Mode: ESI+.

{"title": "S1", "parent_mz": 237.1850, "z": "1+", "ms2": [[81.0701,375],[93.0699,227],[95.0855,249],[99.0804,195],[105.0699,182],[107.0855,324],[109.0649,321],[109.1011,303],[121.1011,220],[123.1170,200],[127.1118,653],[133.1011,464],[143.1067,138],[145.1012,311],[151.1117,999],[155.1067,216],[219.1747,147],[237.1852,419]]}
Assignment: C15H25O2+; most likely C15H24O2 as [M+H]+. No structure assigned. Retention time: 4.9 min.
Peak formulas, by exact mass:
81.0701: C6H9+ (C9H16O2 lost)
93.0699: C7H9+ (C8H16O2 lost)
95.0855: C7H11+ (C8H14O2 lost)
99.0804: C6H11O+ (C9H14O lost)
105.0699: C8H9+ (C7H16O2 lost)
107.0855: C8H11+ (C7H14O2 lost)
109.0649: C7H9O+ (C8H16O lost)
109.1011: C8H13+ (C7H12O2 lost)
123.1170: C9H15+ (C6H10O2 lost)
127.1118: C8H15O+ (C7H10O lost)
133.1011: C10H13+ (C5H12O2 lost)
143.1067: C8H15O2+ (C7H10 lost)
151.1117: C10H15O+ (C5H10O lost)
155.1067: C9H15O2+ (C6H10 lost)
219.1747: C15H23O+ (H2O lost)
237.1852: C15H25O2+ precursor

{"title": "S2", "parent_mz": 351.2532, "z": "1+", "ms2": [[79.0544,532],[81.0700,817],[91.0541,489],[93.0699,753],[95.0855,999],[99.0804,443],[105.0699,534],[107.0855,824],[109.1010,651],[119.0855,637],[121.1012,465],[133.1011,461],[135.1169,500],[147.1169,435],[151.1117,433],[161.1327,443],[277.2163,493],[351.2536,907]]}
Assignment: C21H35O4+; most likely C21H34O4 as [M+H]+. No structure assigned. Retention time: 4.9 min.
Peak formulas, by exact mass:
79.0544: C6H7+
81.0700: C6H9+
91.0541: C7H7+
93.0699: C7H9+
95.0855: C7H11+
99.0804: C6H11O+
105.0699: C8H9+
107.0855: C8H11+
109.1010: C8H13+
119.0855: C9H11+
133.1011: C10H13+
135.1169: C10H15+
147.1169: C11H15+
151.1117: C10H15O+
161.1327: C12H17+ (C9H18O4 lost)
277.2163: C18H29O2+ (C3H6O2 lost)
351.2536: C21H35O4+ precursor

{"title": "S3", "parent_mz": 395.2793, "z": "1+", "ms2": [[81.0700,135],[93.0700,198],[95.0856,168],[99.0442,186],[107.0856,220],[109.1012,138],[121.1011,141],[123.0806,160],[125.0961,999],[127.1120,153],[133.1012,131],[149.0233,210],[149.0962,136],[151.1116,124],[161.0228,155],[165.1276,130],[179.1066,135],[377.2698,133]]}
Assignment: Ion formula C23H39O5+; adduct and structure open. Retention time: 4.9 min.
Peak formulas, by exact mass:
81.0700: C6H9+
93.0700: C7H9+
95.0856: C7H11+
99.0442: C5H7O2+
107.0856: C8H11+
109.1012: C8H13+
127.1120: C8H15O+
133.1012: C10H13+
149.0233: C8H5O3+
149.0962: C10H13O+
151.1116: C10H15O+
161.0228: C9H5O3+
165.1276: C11H17O+
179.1066: C11H15O2+
377.2698: C23H37O4+ (H2O lost)

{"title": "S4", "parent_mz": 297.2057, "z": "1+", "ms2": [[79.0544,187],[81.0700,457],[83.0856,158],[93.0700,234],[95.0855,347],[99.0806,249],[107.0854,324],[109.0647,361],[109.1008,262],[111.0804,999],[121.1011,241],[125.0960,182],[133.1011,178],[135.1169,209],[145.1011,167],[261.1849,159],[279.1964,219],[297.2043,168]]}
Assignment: C17H29O4+; most likely C17H28O4 as [M+H]+. No structure assigned. Retention time: 5.0 min.
Peak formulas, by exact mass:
79.0544: C6H7+
81.0700: C6H9+
83.0856: C6H11+
93.0700: C7H9+
95.0855: C7H11+
99.0806: C6H11O+ (C11H18O3 lost)
107.0854: C8H11+ (C9H18O4 lost)
109.0647: C7H9O+ (C10H20O3 lost)
109.1008: C8H13+ (C9H16O4 lost)
111.0804: C7H11O+ (C10H18O3 lost)
133.1011: C10H13+ (C7H16O4 lost)
135.1169: C10H15+ (C7H14O4 lost)
145.1011: C11H13+ (C6H16O4 lost)
261.1849: C17H25O2+ (2 H2O lost)
279.1964: C17H27O3+ (H2O lost)
297.2043: C17H29O4+ precursor

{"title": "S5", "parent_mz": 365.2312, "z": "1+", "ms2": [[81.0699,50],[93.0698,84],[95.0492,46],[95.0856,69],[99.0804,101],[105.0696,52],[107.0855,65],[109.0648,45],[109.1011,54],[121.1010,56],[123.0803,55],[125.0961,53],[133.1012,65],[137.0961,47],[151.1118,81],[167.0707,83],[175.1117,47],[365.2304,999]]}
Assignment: C21H33O5+; most likely C21H32O5 as [M+H]+. No structure assigned. Retention time: 5.0 min.
Peak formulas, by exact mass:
81.0699: C6H9+
93.0698: C7H9+
95.0492: C6H7O+
95.0856: C7H11+
99.0804: C6H11O+
105.0696: C8H9+
107.0855: C8H11+
109.0648: C7H9O+
109.1011: C8H13+
133.1012: C10H13+
137.0961: C9H13O+
151.1118: C10H15O+
167.0707: C9H11O3+ (C12H22O2 lost)
175.1117: C12H15O+ (C9H18O4 lost)
365.2304: C21H33O5+ precursor

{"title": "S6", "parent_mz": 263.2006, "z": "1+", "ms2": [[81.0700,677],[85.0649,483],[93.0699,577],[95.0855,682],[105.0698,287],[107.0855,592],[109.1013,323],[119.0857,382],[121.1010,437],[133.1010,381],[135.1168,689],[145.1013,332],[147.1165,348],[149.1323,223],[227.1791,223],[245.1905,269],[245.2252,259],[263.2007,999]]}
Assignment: Ion formula C17H27O2+; adduct and structure open. Retention time: 5.0 min.
Peak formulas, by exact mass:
81.0700: C6H9+ (C11H18O2 lost)
85.0649: C5H9O+ (C12H18O lost)
93.0699: C7H9+ (C10H18O2 lost)
95.0855: C7H11+ (C10H16O2 lost)
105.0698: C8H9+ (C9H18O2 lost)
107.0855: C8H11+ (C9H16O2 lost)
109.1013: C8H13+ (C9H14O2 lost)
119.0857: C9H11+ (C8H16O2 lost)
133.1010: C10H13+ (C7H14O2 lost)
135.1168: C10H15+ (C7H12O2 lost)
145.1013: C11H13+ (C6H14O2 lost)
147.1165: C11H15+ (C6H12O2 lost)
149.1323: C11H17+ (C6H10O2 lost)
227.1791: C17H23+ (2 H2O lost)
245.1905: C17H25O+ (H2O lost)
263.2007: C17H27O2+ precursor

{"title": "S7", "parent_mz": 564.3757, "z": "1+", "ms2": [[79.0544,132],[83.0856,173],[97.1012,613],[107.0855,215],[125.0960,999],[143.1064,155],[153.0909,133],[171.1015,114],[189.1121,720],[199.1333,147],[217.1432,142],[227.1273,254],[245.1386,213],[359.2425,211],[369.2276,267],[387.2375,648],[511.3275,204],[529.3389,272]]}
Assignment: C28H54NO10+; most likely C28H50O10 as [M+NH4]+. No structure assigned. Retention time: 5.0 min.
Peak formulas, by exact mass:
79.0544: C6H7+
83.0856: C6H11+
97.1012: C7H13+
107.0855: C8H11+
143.1064: C8H15O2+
153.0909: C9H13O2+
171.1015: C9H15O3+
189.1121: C9H17O4+
199.1333: C11H19O3+
217.1432: C11H21O4+
227.1273: C12H19O4+
245.1386: C12H21O5+
359.2425: C19H35O6+
387.2375: C20H35O7+ (C8H19NO3 lost)
511.3275: C28H47O8+ (2 H2O + NH3 lost)
529.3389: C28H49O9+ (H2O + NH3 lost)

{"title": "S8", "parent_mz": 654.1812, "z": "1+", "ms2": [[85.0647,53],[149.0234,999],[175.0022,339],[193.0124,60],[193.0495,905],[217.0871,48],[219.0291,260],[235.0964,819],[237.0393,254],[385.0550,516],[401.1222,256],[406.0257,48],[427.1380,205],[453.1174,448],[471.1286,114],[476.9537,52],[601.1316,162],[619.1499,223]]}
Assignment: C32H32NO14+; most likely C32H28O14 as [M+NH4]+. No structure assigned. Retention time: 5.1 min.
Peak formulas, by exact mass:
85.0647: C5H9O+
149.0234: C8H5O3+
193.0124: C9H5O5+
193.0495: C10H9O4+
219.0291: C11H7O5+
235.0964: C13H15O4+
237.0393: C11H9O6+
385.0550: C19H13O9+
401.1222: C21H21O8+
406.0257: C13H12NO14+
427.1380: C23H23O8+
453.1174: C24H21O9+
471.1286: C24H23O10+ (C8H9NO4 lost)
601.1316: C32H25O12+ (2 H2O + NH3 lost)

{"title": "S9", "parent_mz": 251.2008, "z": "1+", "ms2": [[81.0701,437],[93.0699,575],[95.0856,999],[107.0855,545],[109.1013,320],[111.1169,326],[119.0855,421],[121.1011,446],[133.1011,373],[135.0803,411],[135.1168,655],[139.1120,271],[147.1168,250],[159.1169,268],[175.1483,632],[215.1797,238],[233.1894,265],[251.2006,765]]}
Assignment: C16H27O2+; most likely C16H26O2 as [M+H]+. No structure assigned. Retention time: 5.1 min.
Peak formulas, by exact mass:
81.0701: C6H9+ (C10H18O2 lost)
93.0699: C7H9+ (C9H18O2 lost)
95.0856: C7H11+ (C9H16O2 lost)
107.0855: C8H11+ (C8H16O2 lost)
109.1013: C8H13+ (C8H14O2 lost)
111.1169: C8H15+ (C8H12O2 lost)
119.0855: C9H11+ (C7H16O2 lost)
133.1011: C10H13+ (C6H14O2 lost)
135.1168: C10H15+ (C6H12O2 lost)
139.1120: C9H15O+ (C7H12O lost)
147.1168: C11H15+ (C5H12O2 lost)
175.1483: C13H19+ (C3H8O2 lost)
215.1797: C16H23+ (2 H2O lost)
233.1894: C16H25O+ (H2O lost)
251.2006: C16H27O2+ precursor

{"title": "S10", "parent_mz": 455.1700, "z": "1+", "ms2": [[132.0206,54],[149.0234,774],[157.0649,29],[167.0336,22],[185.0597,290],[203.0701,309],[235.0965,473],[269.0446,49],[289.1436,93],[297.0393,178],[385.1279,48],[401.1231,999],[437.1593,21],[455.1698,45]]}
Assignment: C25H27O8+; most likely C25H26O8 as [M+H]+. No structure assigned. Retention time: 5.2 min.
Possible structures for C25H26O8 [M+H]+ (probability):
O=C1OCCCCCOC(=O)c2ccc(cc2)C(=O)OCCCCOC(=O)c2ccc1cc2 (in silico), p=16%
none of these, p=84%
Peak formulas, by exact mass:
149.0234: C8H5O3+
185.0597: C12H9O2+
203.0701: C12H11O3+
235.0965: C13H15O4+
269.0446: C15H9O5+ (C10H18O3 lost)
289.1436: C17H21O4+ (C8H6O4 lost)
297.0393: C16H9O6+ (C9H18O2 lost)
385.1279: C21H21O7+ (C4H6O lost)
401.1231: C21H21O8+ (C4H6 lost)
455.1698: C25H27O8+ precursor

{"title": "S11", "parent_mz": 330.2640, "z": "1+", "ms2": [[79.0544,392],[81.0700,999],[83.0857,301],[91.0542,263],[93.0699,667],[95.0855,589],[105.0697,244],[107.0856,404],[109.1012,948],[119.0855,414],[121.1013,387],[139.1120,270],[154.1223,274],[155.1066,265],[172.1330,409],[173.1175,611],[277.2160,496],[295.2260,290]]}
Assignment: Ion formula C18H36NO4+; adduct and structure open. Retention time: 5.2 min.
Peak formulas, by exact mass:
79.0544: C6H7+
81.0700: C6H9+
83.0857: C6H11+
91.0542: C7H7+
93.0699: C7H9+
95.0855: C7H11+
105.0697: C8H9+
107.0856: C8H11+
109.1012: C8H13+
119.0855: C9H11+
139.1120: C9H15O+ (C9H21NO3 lost)
154.1223: C9H16NO+ (C9H20O3 lost)
155.1066: C9H15O2+ (C9H21NO2 lost)
172.1330: C9H18NO2+ (C9H18O2 lost)
173.1175: C9H17O3+ (C9H19NO lost)
277.2160: C18H29O2+ (2 H2O + NH3 lost)
295.2260: C18H31O3+ (H2O + NH3 lost)

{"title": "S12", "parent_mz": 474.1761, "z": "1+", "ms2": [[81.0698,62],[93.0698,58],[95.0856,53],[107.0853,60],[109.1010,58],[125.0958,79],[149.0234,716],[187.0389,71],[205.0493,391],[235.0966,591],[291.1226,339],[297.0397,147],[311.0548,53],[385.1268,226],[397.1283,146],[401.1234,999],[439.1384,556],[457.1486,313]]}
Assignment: Tentative composition C24H28NO9+. Retention time: 5.2 min.
Peak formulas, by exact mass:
81.0698: C6H9+
93.0698: C7H9+
95.0856: C7H11+
107.0853: C8H11+
109.1010: C8H13+
149.0234: C8H5O3+
187.0389: C11H7O3+
205.0493: C11H9O4+
235.0966: C13H15O4+
291.1226: C16H19O5+ (C8H9NO4 lost)
297.0397: C16H9O6+ (C8H19NO3 lost)
311.0548: C17H11O6+ (C7H17NO3 lost)
385.1268: C21H21O7+ (C3H7NO2 lost)
397.1283: C22H21O7+ (C2H7NO2 lost)
401.1234: C21H21O8+ (C3H7NO lost)
439.1384: C24H23O8+ (H2O + NH3 lost)
457.1486: C24H25O9+ (NH3 lost)

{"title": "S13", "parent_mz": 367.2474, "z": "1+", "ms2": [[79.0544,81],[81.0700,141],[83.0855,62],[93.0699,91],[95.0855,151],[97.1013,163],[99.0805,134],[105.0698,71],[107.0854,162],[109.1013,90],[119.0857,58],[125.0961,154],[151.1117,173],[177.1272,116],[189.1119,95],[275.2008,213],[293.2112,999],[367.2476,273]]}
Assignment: Tentative composition C21H35O5+. Retention time: 5.3 min.
Peak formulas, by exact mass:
79.0544: C6H7+
81.0700: C6H9+
83.0855: C6H11+
93.0699: C7H9+
95.0855: C7H11+
97.1013: C7H13+
99.0805: C6H11O+
105.0698: C8H9+
107.0854: C8H11+
109.1013: C8H13+
119.0857: C9H11+
151.1117: C10H15O+
177.1272: C12H17O+ (C9H18O4 lost)
189.1119: C9H17O4+ (C12H18O lost)
275.2008: C18H27O2+ (C3H8O3 lost)
293.2112: C18H29O3+ (C3H6O2 lost)
367.2476: C21H35O5+ precursor

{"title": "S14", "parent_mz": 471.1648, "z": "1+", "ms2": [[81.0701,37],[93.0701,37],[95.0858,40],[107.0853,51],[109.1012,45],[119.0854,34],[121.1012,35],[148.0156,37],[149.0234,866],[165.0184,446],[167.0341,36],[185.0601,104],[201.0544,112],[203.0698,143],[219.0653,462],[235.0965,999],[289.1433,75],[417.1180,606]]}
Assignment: Tentative composition C25H27O9+. Retention time: 5.3 min.
Peak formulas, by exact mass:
107.0853: C8H11+
109.1012: C8H13+
149.0234: C8H5O3+
165.0184: C8H5O4+
185.0601: C12H9O2+
201.0544: C12H9O3+
203.0698: C12H11O3+
219.0653: C12H11O4+
235.0965: C13H15O4+
289.1433: C17H21O4+ (C8H6O5 lost)
417.1180: C21H21O9+ (C4H6 lost)

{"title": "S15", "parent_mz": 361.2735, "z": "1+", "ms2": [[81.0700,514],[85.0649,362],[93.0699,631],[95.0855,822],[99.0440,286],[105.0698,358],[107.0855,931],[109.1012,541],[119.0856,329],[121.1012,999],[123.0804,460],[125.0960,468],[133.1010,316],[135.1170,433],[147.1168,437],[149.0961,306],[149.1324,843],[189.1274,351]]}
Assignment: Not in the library, but it fragments like FA 18:4 ethyl ester offset by +56.0262 = +C3H4O. That gives C23H36O3 ([M+H]+). The formula is firmer than the structure. Retention time: 5.4 min.
Peak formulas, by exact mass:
81.0700: C6H9+
85.0649: C5H9O+
93.0699: C7H9+
95.0855: C7H11+
105.0698: C8H9+
107.0855: C8H11+
109.1012: C8H13+
119.0856: C9H11+
133.1010: C10H13+
135.1170: C10H15+
147.1168: C11H15+
149.0961: C10H13O+
149.1324: C11H17+
189.1274: C13H17O+ (C10H20O2 lost)

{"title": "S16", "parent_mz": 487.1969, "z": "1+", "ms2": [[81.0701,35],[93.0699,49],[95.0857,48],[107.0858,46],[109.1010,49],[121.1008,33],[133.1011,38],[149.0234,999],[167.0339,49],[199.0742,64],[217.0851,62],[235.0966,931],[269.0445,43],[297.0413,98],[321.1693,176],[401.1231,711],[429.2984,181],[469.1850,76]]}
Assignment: Ion formula C26H31O9+; adduct and structure open. Retention time: 5.5 min.
Peak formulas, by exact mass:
93.0699: C7H9+
95.0857: C7H11+
107.0858: C8H11+
109.1010: C8H13+
149.0234: C8H5O3+
167.0339: C8H7O4+
217.0851: C13H13O3+
235.0966: C13H15O4+
269.0445: C15H9O5+
321.1693: C18H25O5+ (C8H6O4 lost)
401.1231: C21H21O8+ (C5H10O lost)
469.1850: C26H29O8+ (H2O lost)

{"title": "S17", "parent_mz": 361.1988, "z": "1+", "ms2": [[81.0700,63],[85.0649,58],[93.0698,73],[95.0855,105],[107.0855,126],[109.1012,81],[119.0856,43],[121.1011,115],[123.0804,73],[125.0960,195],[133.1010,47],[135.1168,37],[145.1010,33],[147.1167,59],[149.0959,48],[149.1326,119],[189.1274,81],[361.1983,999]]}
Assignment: Ion formula C19H30NaO5+; adduct and structure open. Another ion of the same compound would help confirm this. Retention time: 5.5 min.
Peak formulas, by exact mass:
81.0700: C6H9+
85.0649: C5H9O+
93.0698: C7H9+
95.0855: C7H11+
107.0855: C8H11+
109.1012: C8H13+
119.0856: C9H11+
133.1010: C10H13+
135.1168: C10H15+
145.1010: C11H13+
147.1167: C11H15+
149.0959: C10H13O+
149.1326: C11H17+
189.1274: C13H17O+ (C6H13NaO4 lost)
361.1983: C19H30NaO5+ precursor

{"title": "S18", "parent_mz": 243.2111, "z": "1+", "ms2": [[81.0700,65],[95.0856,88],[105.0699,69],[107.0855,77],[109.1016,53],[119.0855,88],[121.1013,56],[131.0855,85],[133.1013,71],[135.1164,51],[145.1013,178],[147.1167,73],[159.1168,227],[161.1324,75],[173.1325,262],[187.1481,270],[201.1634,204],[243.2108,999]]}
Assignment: Ion formula C18H27+; adduct and structure open. Retention time: 5.5 min.
Possible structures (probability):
CC(=CCO)C1=CC2=C(CCCC1)CCCC2(C)C as [M+H-H2O]+, p=6%
CC1=CCC2(O)C(C)(C)C3CC1C2(C)CC3=C(C)C as [M+H-H2O]+, p=4%
C=C1C=C2CCC3CCCC2(C3C)C2C1C2(C)C as [M+H]+, p=3%
none of these, p=87%
Peak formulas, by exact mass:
81.0700: C6H9+ (C12H18 lost)
95.0856: C7H11+ (C11H16 lost)
105.0699: C8H9+ (C10H18 lost)
107.0855: C8H11+ (C10H16 lost)
109.1016: C8H13+ (C10H14 lost)
119.0855: C9H11+ (C9H16 lost)
131.0855: C10H11+ (C8H16 lost)
133.1013: C10H13+ (C8H14 lost)
135.1164: C10H15+ (C8H12 lost)
145.1013: C11H13+ (C7H14 lost)
147.1167: C11H15+ (C7H12 lost)
159.1168: C12H15+ (C6H12 lost)
161.1324: C12H17+ (C6H10 lost)
173.1325: C13H17+ (C5H10 lost)
187.1481: C14H19+ (C4H8 lost)
201.1634: C15H21+ (C3H6 lost)
243.2108: C18H27+ precursor

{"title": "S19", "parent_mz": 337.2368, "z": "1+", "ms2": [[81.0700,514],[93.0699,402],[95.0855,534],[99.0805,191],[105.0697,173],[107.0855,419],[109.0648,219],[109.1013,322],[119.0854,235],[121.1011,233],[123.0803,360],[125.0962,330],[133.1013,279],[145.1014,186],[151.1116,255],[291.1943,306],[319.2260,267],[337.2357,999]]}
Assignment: Ion formula C20H33O4+; adduct and structure open. Retention time: 5.5 min.
Peak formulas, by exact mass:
81.0700: C6H9+
93.0699: C7H9+
95.0855: C7H11+
99.0805: C6H11O+
105.0697: C8H9+
107.0855: C8H11+
109.0648: C7H9O+
109.1013: C8H13+
119.0854: C9H11+
133.1013: C10H13+
145.1014: C11H13+ (C9H20O4 lost)
151.1116: C10H15O+ (C10H18O3 lost)
291.1943: C18H27O3+ (C2H6O lost)
319.2260: C20H31O3+ (H2O lost)
337.2357: C20H33O4+ precursor

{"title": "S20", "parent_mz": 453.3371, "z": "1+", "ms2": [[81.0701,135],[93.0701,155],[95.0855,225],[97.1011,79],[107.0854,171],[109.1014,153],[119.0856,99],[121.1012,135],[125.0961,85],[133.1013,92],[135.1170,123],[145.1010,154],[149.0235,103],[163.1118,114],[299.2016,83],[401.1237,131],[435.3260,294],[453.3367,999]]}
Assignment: Ion formula C30H45O3+; adduct and structure open. Retention time: 5.5 min.
Peak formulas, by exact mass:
81.0701: C6H9+
93.0701: C7H9+
95.0855: C7H11+
97.1011: C7H13+
107.0854: C8H11+
109.1014: C8H13+
119.0856: C9H11+
133.1013: C10H13+
135.1170: C10H15+
145.1010: C11H13+
149.0235: C8H5O3+
163.1118: C11H15O+
299.2016: C20H27O2+ (C10H18O lost)
435.3260: C30H43O2+ (H2O lost)
453.3367: C30H45O3+ precursor

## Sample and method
Source given for the study: Homo sapiens
Acquired on: Q Exactive
Sample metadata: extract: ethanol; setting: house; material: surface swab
Study: Homechem LCMS data
